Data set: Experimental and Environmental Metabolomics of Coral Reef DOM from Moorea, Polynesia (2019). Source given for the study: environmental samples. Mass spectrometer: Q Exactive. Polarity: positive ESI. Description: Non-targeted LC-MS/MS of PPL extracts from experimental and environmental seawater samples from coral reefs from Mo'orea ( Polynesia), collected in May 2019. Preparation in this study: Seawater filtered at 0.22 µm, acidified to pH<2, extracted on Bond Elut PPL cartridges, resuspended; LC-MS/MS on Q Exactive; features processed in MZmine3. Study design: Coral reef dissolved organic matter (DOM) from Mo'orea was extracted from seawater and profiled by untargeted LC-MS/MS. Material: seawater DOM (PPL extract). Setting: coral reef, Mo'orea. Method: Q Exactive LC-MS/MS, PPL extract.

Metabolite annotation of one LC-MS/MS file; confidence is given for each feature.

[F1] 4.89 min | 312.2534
103.0753: 0.032, 117.0913: 0.036, 128.1435: 0.062 "C8H18N+", 138.1278: 0.049 "C9H16N+", 168.1384: 0.208 "C10H18NO+", 186.1490: 1.000 "C10H20NO2+", 231.1380: 0.052, 276.2324: 0.508 "C18H30NO+ loss of 2 H2O", 277.1070: 0.043, 277.1431: 0.052, 294.2429: 0.518 "C18H32NO2+ loss of H2O", 295.1175: 0.062, 295.1542: 0.060, 312.2531: 0.265 "C18H34NO3+ precursor"
Annotation?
Likely formula C18H33NO3 ([M+H]+, ion C18H34NO3+). (p = 0.85)

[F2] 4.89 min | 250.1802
79.0544: 0.039 "C6H7+", 93.0699: 0.054 "C7H9+", 107.0856: 0.062 "C8H11+", 133.1010: 0.029 "C10H13+", 134.0965: 0.037 "C9H12N+", 138.0551: 0.179 "C7H8NO2+", 162.1276: 0.043 "C11H16N+ loss of C4H8O2", 174.1279: 0.080 "C12H16N+ loss of C3H8O2", 176.1433: 0.036 "C12H18N+ loss of C3H6O2", 192.1382: 0.070 "C12H18NO+ loss of C3H6O", 206.1177: 0.086 "C12H16NO2+ loss of C3H8", 218.1540: 0.092 "C14H20NO+ loss of CH4O", 232.1694: 0.049 "C15H22NO+ loss of H2O", 250.1805: 1.000 "C15H24NO2+ precursor"
Identity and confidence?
Likely formula C15H23NO2 ([M+H]+, ion C15H24NO2+). (p = 0.84)

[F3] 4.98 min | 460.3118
81.0700: 0.187 "C6H9+", 87.0442: 0.184 "C4H7O2+", 89.0598: 1.000 "C4H9O2+", 99.0805: 0.408 "C6H11O+", 133.0859: 0.854 "C6H13O3+", 143.1067: 0.260 "C8H15O2+", 151.0967: 0.068 "C6H15O4+", 177.1123: 0.171 "C8H17O4+", 187.1328: 0.110 "C10H19O3+", 195.1227: 0.100 "C8H19O5+", 231.1595: 0.072 "C12H23O4+", 407.1793: 0.053, 425.1357: 0.050, 443.2850: 0.403 "C20H43O10+ loss of NH3"
Which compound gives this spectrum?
Likely formula C20H42O10 ([M+NH4]+, ion C20H46NO10+). Class: Organooxygen compounds. (p = 0.99)
